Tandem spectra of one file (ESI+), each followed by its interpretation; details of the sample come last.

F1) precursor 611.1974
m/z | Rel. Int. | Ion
611.194 | 49 | C28H35O15+ precursor
609.168 | 84 | 
345.094 | 56 | C18H17O7+
315.083 | 62 | 
304.088 | 178 | 
304.051 | 44 | 
303.085 | 999 | C16H15O6+
303.052 | 188 | 
289.088 | 43 | 
287.056 | 65 | 
263.051 | 104 | C13H11O6+
217.046 | 42 | 
195.023 | 60 | 
177.052 | 59 | C10H9O3+
153.017 | 163 | C7H5O4+
129.052 | 46 | 
127.037 | 65 | 
85.027 | 49 | C4H5O2+
Identity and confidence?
Level 3: C28H34O15 | [M+H]+ | Neohesperidin or isomer | COc1ccc(C2CC(=O)c3c(O)cc(OC4OC(CO)C(O)C(O)C4OC4OC(C)C(O)C(O)C4O)cc3O2)cc1O The isomer Hesperidin (COc1ccc(C2CC(=O)c3c(O)cc(OC4OC(COC5OC(C)C(O)C(O)C5O)C(O)C(O)C4O)cc3O2)cc1O) fits about as well. tR 220 s.

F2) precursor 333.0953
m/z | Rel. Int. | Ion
273.075 | 52 | C15H13O5+ (C2H4O2 lost)
245.078 | 56 | C14H13O4+ (C3H4O3 lost)
180.076 | 58 | 
179.068 | 88 | C10H11O3+
179.031 | 200 | C9H7O4+
167.069 | 123 | C9H11O3+
161.058 | 45 | C10H9O2+
153.016 | 82 | C7H5O4+
152.041 | 67 | 
151.037 | 999 | C8H7O3+
147.041 | 62 | C9H7O2+
124.048 | 44 | 
123.042 | 353 | C7H7O2+
107.048 | 62 | C7H7O+
Best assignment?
C17H17O7+; most likely C17H16O7 as [M+H]+. No structure assigned. (p = 0.97). tR 306 s.

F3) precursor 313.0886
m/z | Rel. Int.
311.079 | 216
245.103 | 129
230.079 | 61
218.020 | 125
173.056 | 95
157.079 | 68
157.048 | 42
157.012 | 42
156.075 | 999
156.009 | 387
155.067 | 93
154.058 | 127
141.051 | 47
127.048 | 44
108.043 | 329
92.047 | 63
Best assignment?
No annotation. tR 261 s.

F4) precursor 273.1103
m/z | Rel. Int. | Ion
273.111 | 228 | C16H17O4+ precursor
255.099 | 399 | C16H15O3+ (H2O lost)
245.079 | 219 | C14H13O4+ (C2H4 lost)
241.081 | 91 | C15H13O3+ (CH4O lost)
240.077 | 156 | 
229.048 | 100 | C13H9O4+ (C3H8 lost)
228.071 | 154 | 
227.104 | 175 | C15H15O2+ (CH2O2 lost)
227.068 | 999 | C14H11O3+ (C2H6O lost)
226.061 | 136 | 
213.052 | 159 | C13H9O3+ (C3H8O lost)
212.081 | 254 | 
199.073 | 577 | C13H11O2+ (C3H6O2 lost)
198.065 | 196 | 
197.057 | 121 | C13H9O2+ (C3H8O2 lost)
195.078 | 207 | C14H11O+ (C2H6O3 lost)
184.049 | 126 | 
167.082 | 125 | C13H11+
What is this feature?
Composition C16H17O4+; not identified further. (p = 0.99). tR 269 s.

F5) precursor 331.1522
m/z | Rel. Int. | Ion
285.110 | 279 | C17H17O4+ (C2H6O lost)
272.101 | 179 | 
269.078 | 241 | C16H13O4+ (C3H10O lost)
253.119 | 498 | C17H17O2+ (C2H6O3 lost)
253.085 | 443 | C16H13O3+ (C3H10O2 lost)
227.105 | 472 | C15H15O2+
225.089 | 369 | C15H13O2+
223.072 | 229 | 
221.092 | 246 | C16H13O+
221.059 | 240 | 
210.066 | 183 | 
195.079 | 346 | C14H11O+
193.098 | 212 | C15H13+
163.072 | 181 | 
161.057 | 193 | C10H9O2+
151.074 | 562 | C9H11O2+
137.057 | 999 | C8H9O2+
129.067 | 200 | 
What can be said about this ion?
Composition C19H23O5+; not identified further. (p = 1.00). tR 228 s.

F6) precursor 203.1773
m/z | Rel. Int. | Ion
203.178 | 80 | C15H23+ precursor
175.148 | 67 | 
147.113 | 207 | 
145.099 | 66 | C11H13+ (C4H10 lost)
133.100 | 171 | C10H13+ (C5H10 lost)
131.082 | 52 | 
119.084 | 380 | C9H11+ (C6H12 lost)
117.068 | 87 | C9H9+ (C6H14 lost)
109.099 | 81 | C8H13+ (C7H10 lost)
107.084 | 84 | C8H11+ (C7H12 lost)
106.072 | 96 | 
105.068 | 999 | C8H9+ (C7H14 lost)
103.052 | 56 | C8H7+
95.084 | 94 | C7H11+
93.068 | 82 | C7H9+
91.053 | 147 | C7H7+
81.069 | 89 | C6H9+
79.054 | 57 | C6H7+
Identity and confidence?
Composition C15H23+; not identified further. (p = 1.00). tR 255 s.

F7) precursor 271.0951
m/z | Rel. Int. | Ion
271.096 | 146 | C16H15O4+ precursor
256.070 | 999 | 
253.083 | 479 | C16H13O3+ (H2O lost)
243.062 | 762 | C14H11O4+ (C2H4 lost)
241.047 | 514 | C14H9O4+ (C2H6 lost)
240.075 | 260 | 
239.070 | 213 | C15H11O3+ (CH4O lost)
238.061 | 147 | 
228.077 | 143 | 
225.088 | 640 | C15H13O2+ (CH2O2 lost)
214.058 | 146 | 
213.053 | 721 | C13H9O3+ (C3H6O lost)
211.074 | 427 | C14H11O2+ (C2H4O2 lost)
210.065 | 437 | 
193.063 | 158 | C14H9O+ (C2H6O3 lost)
182.071 | 223 | 
181.061 | 149 | 
165.068 | 364 | C13H9+
Annotation?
Composition C16H15O4+; not identified further. (p = 0.93). tR 257 s.

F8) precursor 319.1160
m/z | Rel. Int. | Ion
168.070 | 49 | 
167.068 | 656 | C9H11O3+
165.053 | 104 | C9H9O3+
163.038 | 52 | 
152.042 | 62 | 
147.041 | 93 | C9H7O2+
140.040 | 81 | 
139.036 | 999 | C7H7O3+
137.058 | 50 | 
124.049 | 75 | 
119.047 | 41 | 
107.047 | 237 | C7H7O+
Which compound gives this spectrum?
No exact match. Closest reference: Duartin (-), COc1ccc(C2COc3c(ccc(O)c3OC)C2)c(OC)c1O ([M+H]+ 333.1333), shifted by -14.0157 (-CH2). (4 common, 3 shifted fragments) Ion C17H19O6+, neutral C17H18O6. The formula is firmer than the structure. tR 276 s.

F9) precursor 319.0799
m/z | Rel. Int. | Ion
301.077 | 44 | 
273.074 | 119 | C15H13O5+ (CH2O2 lost)
245.077 | 165 | C14H13O4+ (C2H2O3 lost)
201.048 | 41 | 
179.034 | 147 | 
167.033 | 59 | C8H7O4+
153.017 | 77 | C7H5O4+
124.045 | 65 | 
123.042 | 999 | C7H7O2+
Best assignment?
C16H15O7+; most likely C16H14O7 as [M+H]+. No structure assigned. (p = 0.93). tR 200 s.
Ranked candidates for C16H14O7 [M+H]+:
- 0.19 COc1cc(O)c2c(c1)OC(c1ccc(O)c(O)c1)C(O)C2=O
- 0.81 none of these

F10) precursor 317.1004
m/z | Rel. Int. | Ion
257.078 | 222 | C15H13O4+ (C2H4O2 lost)
255.063 | 311 | C15H11O4+ (C2H6O2 lost)
229.084 | 303 | C14H13O3+ (C3H4O3 lost)
227.069 | 90 | C14H11O3+ (C3H6O3 lost)
211.073 | 91 | C14H11O2+
199.074 | 167 | C13H11O2+
197.058 | 156 | C13H9O2+
179.068 | 276 | C10H11O3+
167.068 | 132 | C9H11O3+
163.037 | 511 | C9H7O3+
153.053 | 154 | C8H9O3+
147.042 | 340 | C9H7O2+
137.057 | 102 | C8H9O2+
137.021 | 185 | C7H5O3+
135.042 | 999 | C8H7O2+
123.041 | 112 | C7H7O2+
119.047 | 123 | C8H7O+
107.047 | 506 | C7H7O+
Annotation?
C17H17O6+; most likely C17H16O6 as [M+H]+. No structure assigned. (p = 0.87). tR 285 s.
Ranked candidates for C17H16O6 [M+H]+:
- 0.10 COc1cc(C2COc3cc(O)ccc3C2=O)cc(OC)c1O
- 0.09 violanone, COc1ccc(C2COc3cc(O)ccc3C2=O)c(OC)c1O
- 0.08 COc1cc(C2COc3cc(O)ccc3C2=O)cc(O)c1OC (in silico)
- 0.73 none of these

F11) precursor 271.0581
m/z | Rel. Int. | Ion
271.058 | 999 | C15H11O5+ precursor
254.049 | 36 | 
253.048 | 136 | C15H9O4+ (H2O lost)
243.065 | 34 | 
226.056 | 39 | 
225.052 | 335 | C14H9O3+ (CH2O2 lost)
216.071 | 47 | 
215.068 | 276 | C13H11O3+ (C2O2 lost)
201.054 | 32 | C12H9O3+ (C3H2O2 lost)
200.047 | 38 | 
197.058 | 96 | C13H9O2+ (C2H2O3 lost)
169.064 | 62 | C12H9O+
163.037 | 35 | C9H7O3+
153.016 | 45 | C7H5O4+
147.042 | 45 | C9H7O2+
141.068 | 65 | C11H9+
137.021 | 319 | C7H5O3+
123.042 | 70 | C7H7O2+
Identity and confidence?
Composition C15H11O5+; not identified further. (p = 1.00). tR 242 s.

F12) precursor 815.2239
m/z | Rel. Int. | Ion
348.077 | 195 | 
347.074 | 999 | C17H15O8+
271.079 | 65 | C12H15O7+
145.047 | 78 | C6H9O4+
127.036 | 184 | C6H7O3+
What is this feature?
Composition C35H43O22+; not identified further. (p = 0.97). tR 241 s.

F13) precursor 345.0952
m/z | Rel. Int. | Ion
345.095 | 999 | C18H17O7+ precursor
331.075 | 69 | 
330.071 | 410 | 
315.049 | 152 | C16H11O7+ (C2H6 lost)
313.068 | 189 | C17H13O6+ (CH4O lost)
312.061 | 291 | 
285.072 | 215 | C16H13O5+ (C2H4O2 lost)
284.066 | 234 | 
270.051 | 118 | 
256.070 | 198 | 
255.063 | 56 | C15H11O4+ (C3H6O3 lost)
242.056 | 78 | 
241.048 | 55 | C14H9O4+
238.060 | 60 | 
167.031 | 151 | C8H7O4+
166.024 | 111 | 
164.044 | 124 | 
148.013 | 66 | 
Which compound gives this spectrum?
Level 3: related to the [M+H]+ ion of 4,6-dihydroxy-2-[(4-hydroxy-3,5-dimethoxyphenyl)methylidene]-1-benzofuran-3-one, COc1cc(C=C2Oc3cc(O)cc(O)c3C2=O)cc(OC)c1O, with +CH2 (+14.0157 Da). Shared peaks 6, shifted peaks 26. That gives C18H16O7 ([M+H]+). Suggests one more CH2 (methylated form or homolog). The formula is firmer than the structure. tR 260 s.

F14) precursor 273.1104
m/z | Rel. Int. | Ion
153.089 | 77 | C9H13O2+
151.073 | 325 | C9H11O2+
122.030 | 61 | 
121.063 | 73 | C8H9O+
121.027 | 999 | C7H5O2+
107.047 | 459 | C7H7O+
Identity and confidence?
C16H17O4+; most likely C16H16O4 as [M+H]+. No structure assigned. Likely class: Stilbenes. (p = 0.97). tR 303 s.

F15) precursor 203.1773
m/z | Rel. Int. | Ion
203.177 | 170 | C15H23+ precursor
173.130 | 120 | C13H17+ (C2H6 lost)
161.130 | 182 | C12H17+ (C3H6 lost)
159.114 | 126 | C12H15+ (C3H8 lost)
147.114 | 818 | C11H15+ (C4H8 lost)
145.099 | 387 | C11H13+ (C4H10 lost)
133.099 | 531 | C10H13+ (C5H10 lost)
131.084 | 228 | C10H11+ (C5H12 lost)
121.099 | 164 | C9H13+ (C6H10 lost)
119.083 | 932 | C9H11+ (C6H12 lost)
117.068 | 190 | C9H9+ (C6H14 lost)
109.099 | 205 | C8H13+ (C7H10 lost)
107.084 | 226 | C8H11+ (C7H12 lost)
105.068 | 999 | C8H9+ (C7H14 lost)
95.084 | 269 | C7H11+
93.068 | 165 | C7H9+
91.053 | 400 | C7H7+
81.069 | 106 | C6H9+
Best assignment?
Composition C15H23+; not identified further. (p = 1.00). tR 293 s.

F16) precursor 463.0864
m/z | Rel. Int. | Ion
343.081 | 116 | 
313.070 | 119 | C17H13O6+
303.048 | 80 | C15H11O7+
301.070 | 134 | C16H13O6+
288.055 | 155 | 
287.053 | 999 | C15H11O6+
What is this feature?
Composition C21H19O12+; not identified further. (p = 0.99). tR 232 s.
Ranked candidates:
- 0.09 O=C(O)C1OC(Oc2cc3c(O)cc(O)cc3[o+]c2-c2ccc(O)c(O)c2)C(O)C(O)C1O as [M]+
- 0.05 O=C(O)C1OC(Oc2cc(O)c3cc(O)c(-c4ccc(O)c(O)c4)[o+]c3c2)C(O)C(O)C1O as [M]+
- 0.04 Luteolin 7-glucuronide, O=C(O)C1OC(Oc2cc(O)c3c(=O)cc(-c4ccc(O)c(O)c4)oc3c2)C(O)C(O)C1O as [M+H]+
- 0.82 none of these

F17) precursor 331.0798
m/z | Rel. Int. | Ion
331.079 | 999 | C17H15O7+ precursor
317.059 | 61 | 
316.055 | 386 | 
313.069 | 58 | C17H13O6+ (H2O lost)
299.053 | 111 | C16H11O6+ (CH4O lost)
298.044 | 33 | 
285.074 | 118 | C16H13O5+ (CH2O2 lost)
282.050 | 49 | 
275.090 | 54 | C15H15O5+ (C2O2 lost)
271.057 | 150 | C15H11O5+ (C2H4O2 lost)
270.050 | 62 | 
243.062 | 139 | C14H11O4+ (C3H4O3 lost)
242.055 | 97 | 
228.039 | 57 | 
191.033 | 49 | C10H7O4+
167.031 | 286 | C8H7O4+
150.029 | 90 | 
123.043 | 33 | 
What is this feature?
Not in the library, but it fragments like Koparin (COc1ccc(-c2coc3cc(O)ccc3c2=O)c(O)c1O) offset by +30.0106 = +CH2O. (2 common, 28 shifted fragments) Formula C17H14O7, [M+H]+. Treat the relationship as a lead only. tR 272 s.

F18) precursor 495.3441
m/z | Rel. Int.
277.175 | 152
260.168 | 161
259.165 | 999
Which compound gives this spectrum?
Composition C30H48NaO4+; not identified further. Another ion of the same compound would help confirm this. (p = 0.97). tR 289 s.

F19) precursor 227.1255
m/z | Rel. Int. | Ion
191.106 | 270 | C12H15O2+ (2 H2O lost)
167.068 | 142 | C9H11O3+ (C3H8O lost)
149.094 | 840 | C10H13O+ (C2H6O3 lost)
147.078 | 174 | C10H11O+ (C2H8O3 lost)
145.099 | 342 | C11H13+ (CH6O4 lost)
131.083 | 999 | C10H11+ (C2H8O4 lost)
129.066 | 140 | 
121.100 | 188 | C9H13+
121.062 | 211 | C8H9O+
119.084 | 185 | C9H11+
117.068 | 159 | C9H9+
107.085 | 292 | C8H11+
107.048 | 221 | C7H7O+
105.068 | 370 | C8H9+
95.049 | 182 | C6H7O+
93.069 | 283 | C7H9+
91.052 | 199 | C7H7+
79.053 | 262 | C6H7+
Identity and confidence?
Level 3: C12H18O4 | [M+H]+ | 12-hydroxyjasmonic acid or isomer | O=C(O)CC1CCC(=O)C1CC=CCCO. tR 200 s.

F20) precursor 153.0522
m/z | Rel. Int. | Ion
153.049 | 87 | C6H8F3O+ precursor
151.037 | 107 | 
138.021 | 64 | 
137.021 | 999 | C5H4F3O+ (CH4 lost)
125.057 | 126 | C5H8F3+ (CO lost)
123.041 | 222 | C5H6F3+ (CH2O lost)
110.033 | 128 | 
108.017 | 59 | 
95.048 | 52 | 
94.040 | 70 | 
Best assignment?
The ion is best explained as C6H8F3O+. tR 195 s.

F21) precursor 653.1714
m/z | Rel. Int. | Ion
348.078 | 201 | 
347.075 | 999 | C17H15O8+
145.047 | 41 | C6H9O4+
127.037 | 105 | C6H7O3+
Best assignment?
Composition C29H33O17+; not identified further. (p = 1.00). tR 251 s.

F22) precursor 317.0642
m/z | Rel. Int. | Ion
317.064 | 999 | C16H13O7+ precursor
303.043 | 39 | 
302.040 | 272 | 
301.032 | 31 | C15H9O7+ (CH4 lost)
299.054 | 62 | C16H11O6+ (H2O lost)
284.031 | 25 | 
271.058 | 65 | C15H11O5+ (CH2O2 lost)
261.075 | 44 | C14H13O5+ (C2O2 lost)
257.042 | 27 | C14H9O5+ (C2H4O2 lost)
256.033 | 23 | 
199.021 | 32 | C8H7O6+
186.014 | 30 | 
183.026 | 105 | C8H7O5+
181.011 | 31 | C8H5O5+
169.009 | 23 | 
168.002 | 79 | 
153.016 | 69 | C7H5O4+
137.057 | 30 | C8H9O2+
Best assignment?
Composition C16H13O7+; not identified further. (p = 1.00). tR 259 s.

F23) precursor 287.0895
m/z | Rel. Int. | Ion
287.089 | 89 | C16H15O5+ precursor
285.073 | 82 | 
270.050 | 45 | 
269.079 | 48 | C16H13O4+ (H2O lost)
178.055 | 41 | 
177.052 | 321 | C10H9O3+
163.036 | 166 | C9H7O3+
153.052 | 55 | 
149.057 | 124 | C9H9O2+
145.027 | 97 | C9H5O2+
138.025 | 70 | 
137.021 | 999 | C7H5O3+
117.031 | 79 | C8H5O+
Which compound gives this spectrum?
C16H14O5, [M+H]+: Homobutein or an isomer (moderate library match). c1(OC)cc(C=CC(=O)c2ccc(O)cc2O)ccc1O. tR 277 s.

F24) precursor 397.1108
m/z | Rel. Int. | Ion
397.110 | 67 | C18H21O10+ precursor
379.102 | 74 | 
361.088 | 142 | C18H17O8+ (2 H2O lost)
319.078 | 128 | C16H15O7+ (C2H6O3 lost)
301.069 | 198 | C16H13O6+ (C2H8O4 lost)
265.073 | 72 | 
259.058 | 195 | C14H11O5+
245.080 | 65 | C14H13O4+
236.064 | 131 | 
235.058 | 999 | C12H11O5+
231.064 | 63 | C13H11O4+
219.063 | 120 | C12H11O4+
217.050 | 189 | 
206.054 | 190 | 
205.048 | 581 | C11H9O4+
178.055 | 73 | 
177.052 | 442 | C10H9O3+
145.027 | 285 | 
What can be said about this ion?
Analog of Isobiflorin (Cc1cc(=O)c2c(O)cc(O)c(C3OC(CO)C(O)C(O)C3O)c2o1); mass difference +42.0106, +C2H2O. (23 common, 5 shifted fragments) That gives C18H20O10 ([M+H]+). Treat the relationship as a lead only. tR 222 s.

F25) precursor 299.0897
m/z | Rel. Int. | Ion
299.089 | 561 | C17H15O5+ precursor
285.069 | 56 | 
284.065 | 473 | 
283.058 | 475 | C16H11O5+ (CH4 lost)
269.042 | 165 | C15H9O5+ (C2H6 lost)
267.060 | 112 | 
266.056 | 294 | 
255.063 | 159 | C15H11O4+ (C2H4O lost)
242.052 | 45 | 
241.048 | 189 | C14H9O4+ (C3H6O lost)
239.065 | 145 | 
238.060 | 999 | 
211.070 | 67 | 
210.065 | 367 | 
196.050 | 103 | 
181.063 | 47 | C13H9O+
147.042 | 103 | C9H7O2+
134.032 | 75 | 
Best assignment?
C17H15O5+; most likely C17H14O5 as [M+H]+. No structure assigned. (p = 0.73). tR 269 s.

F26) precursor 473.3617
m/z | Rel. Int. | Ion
238.186 | 165 | 
237.183 | 934 | C15H25O2+
220.175 | 180 | 
219.172 | 999 | C15H23O+
201.162 | 72 | C15H21+
191.178 | 69 | C14H23+
177.162 | 46 | C13H21+
161.130 | 44 | C12H17+
161.093 | 41 | C11H13O+
137.094 | 44 | C9H13O+
135.114 | 125 | C10H15+
135.078 | 82 | C9H11O+
Which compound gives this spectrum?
Composition C30H49O4+; not identified further. Likely class: Prenol lipids. (p = 0.99). tR 290 s.

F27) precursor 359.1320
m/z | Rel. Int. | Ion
197.078 | 412 | C10H13O4+
179.068 | 148 | C10H11O3+
151.073 | 73 | C9H11O2+
151.037 | 56 | C8H7O3+
128.041 | 70 | 
127.037 | 999 | C6H7O3+
111.079 | 97 | C7H11O+
Which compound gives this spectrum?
sweroside, C16H22O9, [M+H]+, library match (level 2). SMILES C=CC1C(OC2OC(CO)C(O)C(O)C2O)OC=C2C(=O)OCCC21 Regioisomers cannot be ruled out by MS2. tR 191 s.

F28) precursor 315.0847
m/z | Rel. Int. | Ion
315.084 | 999 | C17H15O6+ precursor
301.063 | 141 | 
300.060 | 807 | 
299.054 | 91 | C16H11O6+ (CH4 lost)
283.059 | 111 | C16H11O5+ (CH4O lost)
272.066 | 64 | 
259.094 | 54 | C15H15O4+ (C2O2 lost)
255.064 | 111 | C15H11O4+ (C2H4O2 lost)
244.070 | 87 | 
243.063 | 109 | C14H11O4+ (C3H4O2 lost)
240.040 | 63 | 
229.047 | 42 | C13H9O4+ (C4H6O2 lost)
227.069 | 38 | C14H11O3+ (C3H4O3 lost)
212.047 | 50 | 
184.037 | 34 | 
167.032 | 104 | C8H7O4+
166.023 | 62 | 
153.016 | 35 | 
Identity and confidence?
Putatively Odoratin (C17H14O6, [M+H]+): COc1ccc(-c2coc3cc(O)c(OC)cc3c2=O)cc1O. tR 280 s.

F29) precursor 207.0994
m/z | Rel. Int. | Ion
177.047 | 76 | 
176.082 | 486 | 
175.075 | 55 | 
163.073 | 59 | C10H11O2+ (C2H4O lost)
162.060 | 77 | 
161.058 | 999 | C10H9O2+ (C2H6O lost)
151.075 | 58 | C9H11O2+ (C3H4O lost)
149.058 | 258 | C9H9O2+ (C3H6O lost)
147.082 | 77 | 
146.067 | 58 | 
145.064 | 65 | C10H9O+ (C2H6O2 lost)
133.062 | 370 | C9H9O+ (C3H6O2 lost)
131.046 | 157 | C9H7O+ (C3H8O2 lost)
129.029 | 132 | 
121.061 | 62 | 
118.039 | 111 | 
105.069 | 157 | C8H9+
103.052 | 61 | C8H7+
Annotation?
Composition C12H15O3+; not identified further. (p = 1.00). tR 254 s.

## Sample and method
Source given for the study: food metagenome
Acquired on: maXis
Food category: beverage_alcoholic
Method: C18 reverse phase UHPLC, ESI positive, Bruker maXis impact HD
Extract: ethanol-water (9:1)
Material: beverage
Setting: liquid
Dataset: GFOP - Food - Beverage - Data set 1
